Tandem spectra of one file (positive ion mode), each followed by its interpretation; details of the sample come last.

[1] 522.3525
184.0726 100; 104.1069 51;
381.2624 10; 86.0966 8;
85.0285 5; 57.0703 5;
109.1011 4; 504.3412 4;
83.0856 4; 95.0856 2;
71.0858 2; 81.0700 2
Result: LPC 18:1, C26H52NO7P, [M+H]+; lysophosphatidylcholine by its class-specific fragments. The chain is known only by its carbons and double bonds. RT = 1226 s.
Peaks: 184.0726 C5H15NO4P+; 109.1011 C8H13+; 104.1069 C5H14NO+; 86.0966 C5H12N+; 85.0285 C4H5O2+; 57.0703 C4H9+

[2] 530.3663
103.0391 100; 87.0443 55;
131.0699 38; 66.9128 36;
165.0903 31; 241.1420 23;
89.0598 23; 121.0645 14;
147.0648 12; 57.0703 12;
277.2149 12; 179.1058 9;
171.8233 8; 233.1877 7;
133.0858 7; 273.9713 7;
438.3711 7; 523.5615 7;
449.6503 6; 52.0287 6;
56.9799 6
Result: The ion is C28H52NO8+. RT = 1229 s.
Peaks: 277.2149 C18H29O2+; 179.1058 C11H15O2+; 165.0903 C10H13O2+; 147.0648 C6H11O4+; 131.0699 C6H11O3+; 121.0645 C8H9O+; 103.0391 C4H7O3+; 87.0443 C4H7O2+; 57.0703 C4H9+

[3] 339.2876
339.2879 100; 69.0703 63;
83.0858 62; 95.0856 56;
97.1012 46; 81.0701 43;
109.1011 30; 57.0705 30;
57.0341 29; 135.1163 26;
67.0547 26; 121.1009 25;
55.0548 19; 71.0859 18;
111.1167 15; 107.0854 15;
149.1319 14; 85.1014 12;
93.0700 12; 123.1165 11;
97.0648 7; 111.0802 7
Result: The ion is C21H39O3+. Class: Glycerolipids. May be an in-source fragment. RT = 1231 s.
Peaks: 339.2879 C21H39O3+ (precursor); 149.1319 C11H17+; 135.1163 C10H15+; 123.1165 C9H15+; 121.1009 C9H13+; 111.1167 C8H15+; 111.0802 C7H11O+; 109.1011 C8H13+; 107.0854 C8H11+; 97.1012 C7H13+; 97.0648 C6H9O+; 95.0856 C7H11+; 93.0700 C7H9+; 85.1014 C6H13+; 83.0858 C6H11+; 81.0701 C6H9+; 71.0859 C5H11+; 69.0703 C5H9+; 67.0547 C5H7+; 57.0705 C4H9+; 57.0341 C3H5O+; 55.0548 C4H7+

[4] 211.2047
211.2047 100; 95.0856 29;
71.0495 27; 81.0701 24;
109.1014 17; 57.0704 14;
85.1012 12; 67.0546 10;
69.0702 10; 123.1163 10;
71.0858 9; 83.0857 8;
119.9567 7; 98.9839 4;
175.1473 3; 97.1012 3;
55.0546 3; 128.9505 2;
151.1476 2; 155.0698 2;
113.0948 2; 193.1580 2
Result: The ion is C14H27O+. RT = 1238 s.
Peaks: 211.2047 C14H27O+ (precursor); 151.1476 C11H19+ (loss of C3H8O); 123.1163 C9H15+ (loss of C5H12O); 109.1014 C8H13+; 97.1012 C7H13+; 95.0856 C7H11+; 85.1012 C6H13+; 83.0857 C6H11+; 81.0701 C6H9+; 71.0858 C5H11+; 71.0495 C4H7O+; 69.0702 C5H9+; 67.0546 C5H7+; 57.0704 C4H9+; 55.0546 C4H7+

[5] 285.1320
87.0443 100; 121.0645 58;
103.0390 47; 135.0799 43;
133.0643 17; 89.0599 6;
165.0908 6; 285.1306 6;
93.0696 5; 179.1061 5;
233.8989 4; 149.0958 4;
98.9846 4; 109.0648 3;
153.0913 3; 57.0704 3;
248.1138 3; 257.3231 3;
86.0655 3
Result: Ion C14H21O6+, likely [M+H]+ of C14H20O6; structure open. RT = 1239 s.
Peaks: 285.1306 C14H21O6+ (precursor); 179.1061 C11H15O2+; 165.0908 C10H13O2+; 135.0799 C9H11O+; 133.0643 C9H9O+; 121.0645 C8H9O+; 103.0390 C4H7O3+; 93.0696 C7H9+; 89.0599 C4H9O2+; 87.0443 C4H7O2+

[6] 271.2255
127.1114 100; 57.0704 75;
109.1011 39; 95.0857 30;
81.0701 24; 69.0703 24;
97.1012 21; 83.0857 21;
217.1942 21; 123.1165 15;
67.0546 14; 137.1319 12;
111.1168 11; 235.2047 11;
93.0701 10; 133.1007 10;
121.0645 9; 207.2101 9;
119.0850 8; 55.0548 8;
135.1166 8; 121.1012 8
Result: The ion is C16H31O3+. RT = 1241 s.
Peaks: 235.2047 C16H27O+ (loss of 2 H2O); 217.1942 C16H25+ (loss of 3 H2O); 207.2101 C15H27+ (loss of CH2O2 + H2O); 137.1319 C10H17+; 135.1166 C10H15+; 133.1007 C10H13+; 127.1114 C8H15O+; 123.1165 C9H15+; 121.1012 C9H13+; 121.0645 C8H9O+; 119.0850 C9H11+; 111.1168 C8H15+; 109.1011 C8H13+; 97.1012 C7H13+; 95.0857 C7H11+; 93.0701 C7H9+; 83.0857 C6H11+; 81.0701 C6H9+; 69.0703 C5H9+; 67.0546 C5H7+; 57.0704 C4H9+; 55.0548 C4H7+

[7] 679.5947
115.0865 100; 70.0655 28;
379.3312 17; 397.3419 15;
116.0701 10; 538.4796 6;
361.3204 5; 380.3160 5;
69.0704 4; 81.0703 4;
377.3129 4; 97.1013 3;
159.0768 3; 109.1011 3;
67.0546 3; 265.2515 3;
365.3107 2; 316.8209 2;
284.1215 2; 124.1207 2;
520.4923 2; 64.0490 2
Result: Ion C41H79N2O5+, likely [M+H]+ of C41H78N2O5; structure open. Class: Carboxylic acids and derivatives. RT = 1243 s.
Structure candidates for C41H78N2O5 [M+H]+, most likely first: CCCCCCCCC=CCCCCCCCC(=O)OC(CCCCCCCCCCCCCCC)CC(=O)NC(CCCN)C(=O)O (in silico) (13%); CCCCCCCCC=CCCCCCCCC(=O)OC(CCCCCCCCC)CCCCCCCC(=O)NC(CCCN)C(=O)O (6%); CCCCCCCCC=CCCCCCCCC(=O)OC(CCCCCC)CCCCCCCCCCC(=O)NC(CCCN)C(=O)O (in silico) (3%); something else (78%)
Peaks: 397.3419 C23H45N2O3+; 380.3160 C23H42NO3+; 379.3312 C23H43N2O2+; 361.3204 C23H41N2O+; 116.0701 C5H10NO2+; 115.0865 C5H11N2O+; 70.0655 C4H8N+

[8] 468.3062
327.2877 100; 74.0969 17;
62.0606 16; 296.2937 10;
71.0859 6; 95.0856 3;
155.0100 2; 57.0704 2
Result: Level 3: LPE 17:0 | C22H46NO7P | [M+H]+. RT = 1244 s.
Peaks: 327.2877 C20H39O3+; 296.2937 C19H38NO+; 74.0969 C4H12N+; 71.0859 C5H11+; 62.0606 C2H8NO+

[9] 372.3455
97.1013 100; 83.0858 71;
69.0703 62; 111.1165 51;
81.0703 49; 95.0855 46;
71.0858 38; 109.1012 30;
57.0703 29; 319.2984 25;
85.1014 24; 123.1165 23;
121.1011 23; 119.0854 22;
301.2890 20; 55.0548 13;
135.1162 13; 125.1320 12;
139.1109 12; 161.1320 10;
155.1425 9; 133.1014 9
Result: The ion is C22H46NO3+. RT = 1247 s.
Peaks: 319.2984 C22H39O+ (loss of 2 H2O + NH3); 301.2890 C22H37+ (loss of H9NO3); 161.1320 C12H17+; 155.1425 C10H19O+; 139.1109 C9H15O+; 135.1162 C10H15+; 133.1014 C10H13+; 125.1320 C9H17+; 123.1165 C9H15+; 121.1011 C9H13+; 119.0854 C9H11+; 111.1165 C8H15+; 109.1012 C8H13+; 97.1013 C7H13+; 95.0855 C7H11+; 85.1014 C6H13+; 83.0858 C6H11+; 81.0703 C6H9+; 71.0858 C5H11+; 69.0703 C5H9+; 57.0703 C4H9+; 55.0548 C4H7+

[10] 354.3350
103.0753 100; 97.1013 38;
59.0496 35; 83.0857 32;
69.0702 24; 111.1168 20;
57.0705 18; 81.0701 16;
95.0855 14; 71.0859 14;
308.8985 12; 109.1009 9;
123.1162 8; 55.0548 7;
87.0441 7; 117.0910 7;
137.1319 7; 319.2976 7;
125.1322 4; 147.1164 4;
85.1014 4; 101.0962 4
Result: The ion is C22H44NO2+. RT = 1251 s.
Peaks: 137.1319 C10H17+; 125.1322 C9H17+; 123.1162 C9H15+; 117.0910 C6H13O2+; 111.1168 C8H15+; 109.1009 C8H13+; 103.0753 C5H11O2+; 97.1013 C7H13+; 95.0855 C7H11+; 87.0441 C4H7O2+; 83.0857 C6H11+; 81.0701 C6H9+; 71.0859 C5H11+; 69.0702 C5H9+; 59.0496 C3H7O+; 57.0705 C4H9+; 55.0548 C4H7+

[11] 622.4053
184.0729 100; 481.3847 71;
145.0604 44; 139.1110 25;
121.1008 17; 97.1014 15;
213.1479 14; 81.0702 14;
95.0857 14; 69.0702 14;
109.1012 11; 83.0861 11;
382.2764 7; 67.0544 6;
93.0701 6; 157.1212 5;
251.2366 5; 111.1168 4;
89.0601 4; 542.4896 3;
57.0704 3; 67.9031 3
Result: The ion is C31H61NO9P+. Class: Glycerophospholipids. RT = 1265 s.
Peaks: 251.2366 C17H31O+; 213.1479 C12H21O3+; 184.0729 C5H15NO4P+; 157.1212 C9H17O2+; 139.1110 C9H15O+; 121.1008 C9H13+; 109.1012 C8H13+; 97.1014 C7H13+; 95.0857 C7H11+; 93.0701 C7H9+; 83.0861 C6H11+; 81.0702 C6H9+; 69.0702 C5H9+; 67.0544 C5H7+

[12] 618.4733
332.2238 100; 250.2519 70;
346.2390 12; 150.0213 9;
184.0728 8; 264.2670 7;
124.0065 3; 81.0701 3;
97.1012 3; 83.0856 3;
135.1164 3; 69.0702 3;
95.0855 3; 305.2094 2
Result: Ion C34H68NO6S+, likely [M+H]+ of C34H67NO6S; structure open. Class: Fatty Acyls. RT = 1277 s.
Structure candidates for C34H67NO6S [M+H]+, most likely first: Flavocristamide A, CC(C)CCCCCCCCCC=CC(O)C(CS(=O)(=O)O)NC(=O)CC(O)CCCCCCCCCCCC(C)C (44%); CCCCCCCCCCCCC=CC(O)C(CS(=O)(=O)O)NC(=O)C(O)CCCCCCCCCCCCCCC (3%); something else (53%)
Peaks: 332.2238 C17H34NO3S+; 250.2519 C17H32N+; 150.0213 C4H8NO3S+

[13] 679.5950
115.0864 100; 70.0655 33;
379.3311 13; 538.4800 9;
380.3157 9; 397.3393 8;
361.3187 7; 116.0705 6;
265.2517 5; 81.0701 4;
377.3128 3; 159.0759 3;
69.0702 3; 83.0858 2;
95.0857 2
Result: Ion C41H79N2O5+, likely [M+H]+ of C41H78N2O5; structure open. Class: Carboxylic acids and derivatives. RT = 1286 s.
Structure candidates for C41H78N2O5 [M+H]+, most likely first: CCCCCCCCC=CCCCCCCCC(=O)OC(CCCCCCCCCCCCCCC)CC(=O)NC(CCCN)C(=O)O (in silico) (13%); CCCCCCCCC=CCCCCCCCC(=O)OC(CCCCCCCCC)CCCCCCCC(=O)NC(CCCN)C(=O)O (6%); CCCCCCCCC=CCCCCCCCC(=O)OC(CCCCCC)CCCCCCCCCCC(=O)NC(CCCN)C(=O)O (in silico) (3%); something else (78%)
Peaks: 380.3157 C23H42NO3+; 379.3311 C23H43N2O2+; 265.2517 C18H33O+; 116.0705 C5H10NO2+; 115.0864 C5H11N2O+; 81.0701 C6H9+; 70.0655 C4H8N+

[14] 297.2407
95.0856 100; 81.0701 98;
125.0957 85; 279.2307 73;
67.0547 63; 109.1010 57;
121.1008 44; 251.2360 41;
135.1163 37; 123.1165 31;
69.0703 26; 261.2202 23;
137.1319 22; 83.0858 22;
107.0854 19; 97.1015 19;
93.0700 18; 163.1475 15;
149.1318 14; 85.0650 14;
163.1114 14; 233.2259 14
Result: The ion is C18H33O3+. RT = 1289 s.
Peaks: 279.2307 C18H31O2+ (loss of H2O); 261.2202 C18H29O+ (loss of 2 H2O); 251.2360 C17H31O+ (loss of CH2O2); 233.2259 C17H29+ (loss of CH2O2 + H2O); 163.1475 C12H19+; 163.1114 C11H15O+; 149.1318 C11H17+; 137.1319 C10H17+; 135.1163 C10H15+; 125.0957 C8H13O+; 123.1165 C9H15+; 121.1008 C9H13+; 109.1010 C8H13+; 107.0854 C8H11+; 97.1015 C7H13+; 95.0856 C7H11+; 93.0700 C7H9+; 85.0650 C5H9O+; 83.0858 C6H11+; 81.0701 C6H9+; 69.0703 C5H9+; 67.0547 C5H7+

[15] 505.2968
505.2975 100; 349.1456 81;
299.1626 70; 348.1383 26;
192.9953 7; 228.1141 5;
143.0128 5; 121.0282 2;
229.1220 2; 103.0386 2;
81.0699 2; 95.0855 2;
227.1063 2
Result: No confident match or formula. RT = 1311 s

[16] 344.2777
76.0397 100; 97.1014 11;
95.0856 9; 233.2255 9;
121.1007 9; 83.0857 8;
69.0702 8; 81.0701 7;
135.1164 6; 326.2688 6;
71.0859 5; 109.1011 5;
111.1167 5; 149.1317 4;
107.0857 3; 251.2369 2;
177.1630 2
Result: The ion is C19H38NO4+. Class: Carboxylic acids and derivatives. RT = 1312 s.
Peaks: 326.2688 C19H36NO3+ (loss of H2O); 233.2255 C17H29+; 149.1317 C11H17+; 135.1164 C10H15+; 121.1007 C9H13+; 111.1167 C8H15+; 109.1011 C8H13+; 97.1014 C7H13+; 95.0856 C7H11+; 83.0857 C6H11+; 81.0701 C6H9+; 76.0397 C2H6NO2+; 71.0859 C5H11+; 69.0702 C5H9+

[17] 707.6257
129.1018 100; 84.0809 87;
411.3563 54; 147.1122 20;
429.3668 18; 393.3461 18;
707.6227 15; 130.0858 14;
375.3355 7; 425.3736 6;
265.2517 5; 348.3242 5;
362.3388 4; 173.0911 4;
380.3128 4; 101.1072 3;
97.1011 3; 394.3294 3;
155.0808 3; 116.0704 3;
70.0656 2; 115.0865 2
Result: Ion C43H83N2O5+, likely [M+H]+ of C43H82N2O5; structure open. Class: Carboxylic acids and derivatives. RT = 1323 s.
Peaks: 707.6227 C43H83N2O5+ (precursor); 429.3668 C24H49N2O4+; 425.3736 C25H49N2O3+; 411.3563 C24H47N2O3+; 393.3461 C24H45N2O2+; 375.3355 C24H43N2O+; 348.3242 C23H42NO+; 265.2517 C18H33O+; 173.0911 C7H13N2O3+; 147.1122 C6H15N2O2+; 130.0858 C6H12NO2+; 129.1018 C6H13N2O+; 84.0809 C5H10N+

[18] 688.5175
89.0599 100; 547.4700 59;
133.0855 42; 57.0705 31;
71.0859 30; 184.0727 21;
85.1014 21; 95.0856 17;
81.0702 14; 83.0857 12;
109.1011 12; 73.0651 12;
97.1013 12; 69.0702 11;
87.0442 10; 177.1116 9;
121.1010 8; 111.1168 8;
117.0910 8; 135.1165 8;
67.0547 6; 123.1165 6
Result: Ion C34H74NO12+, likely [M+NH4]+ of C34H70O12; structure open. Class: Organooxygen compounds. RT = 1328 s.
Structure candidates for C34H70O12 [M+NH4]+, most likely first: CCCCCCCCCCCCOCCOCCOCCOCCOCCOCCOCCOCCOCCOCCOCCO (50%); something else (50%)
Peaks: 184.0727 C9H12O4+•; 177.1116 C8H17O4+; 135.1165 C10H15+; 133.0855 C6H13O3+; 123.1165 C9H15+; 121.1010 C9H13+; 117.0910 C6H13O2+; 111.1168 C8H15+; 109.1011 C8H13+; 97.1013 C7H13+; 95.0856 C7H11+; 89.0599 C4H9O2+; 87.0442 C4H7O2+; 85.1014 C6H13+; 83.0857 C6H11+; 81.0702 C6H9+; 73.0651 C4H9O+; 71.0859 C5H11+; 69.0702 C5H9+; 67.0547 C5H7+; 57.0705 C4H9+

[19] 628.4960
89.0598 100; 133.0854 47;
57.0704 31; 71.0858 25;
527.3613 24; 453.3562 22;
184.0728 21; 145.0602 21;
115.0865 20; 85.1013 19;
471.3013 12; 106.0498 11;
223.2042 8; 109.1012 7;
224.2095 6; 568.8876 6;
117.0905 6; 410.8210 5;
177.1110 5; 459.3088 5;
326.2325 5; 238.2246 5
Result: Ion C32H70NO10+, likely [M+NH4]+ of C32H66O10; structure open. Class: Organooxygen compounds. RT = 1340 s.
Structure candidates for C32H66O10 [M+NH4]+, most likely first: CCCCCCCCCCCCCCOCCOCCOCCOCCOCCOCCOCCOCCOCCO (44%); CCCCCCCCCCCCOCC(CC)OCCOCCOCCOCCOCCOCCOCCOCCO (9%); CCCCCCCCCCCCOCCCCOCCOCCOCCOCCOCCOCCOCCOCCO (5%); CCCCCCCCOCCOCCOCCOCCOCCOCCOCCOCCOCCOCCCCCC (4%); something else (38%)
Peaks: 326.2325 C18H32NO4+; 184.0728 C9H12O4+•; 177.1110 C8H17O4+; 133.0854 C6H13O3+; 109.1012 C8H13+; 89.0598 C4H9O2+; 85.1013 C6H13+; 71.0858 C5H11+; 57.0704 C4H9+

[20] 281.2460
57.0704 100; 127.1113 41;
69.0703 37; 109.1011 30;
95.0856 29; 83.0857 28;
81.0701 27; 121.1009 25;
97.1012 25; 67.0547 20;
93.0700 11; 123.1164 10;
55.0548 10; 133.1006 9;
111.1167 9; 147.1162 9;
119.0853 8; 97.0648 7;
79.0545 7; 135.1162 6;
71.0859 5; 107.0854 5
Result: The ion is C18H33O2+. Class: Fatty Acyls. RT = 1348 s.
Structure candidates for C18H34O3 [M+H-H2O]+, most likely first: 11-Oxooctadecanoic acid, CCCCCCCC(=O)CCCCCCCCCC(=O)O (37%); something else (63%)
Peaks: 147.1162 C11H15+; 135.1162 C10H15+; 133.1006 C10H13+; 127.1113 C8H15O+; 123.1164 C9H15+; 121.1009 C9H13+; 119.0853 C9H11+; 111.1167 C8H15+; 109.1011 C8H13+; 107.0854 C8H11+; 97.1012 C7H13+; 97.0648 C6H9O+; 95.0856 C7H11+; 93.0700 C7H9+; 83.0857 C6H11+; 81.0701 C6H9+; 79.0545 C6H7+; 71.0859 C5H11+; 69.0703 C5H9+; 67.0547 C5H7+; 57.0704 C4H9+; 55.0548 C4H7+

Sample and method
Sample origin: Loktanella acticola
Mass spectrometer: Q Exactive Plus
Preparation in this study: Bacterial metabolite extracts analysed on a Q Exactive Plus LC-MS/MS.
Run details: material: bacterial metabolite extract; setting: Wadden Sea isolate
Data set: microbeMASST submission MPI Bremen
Accession: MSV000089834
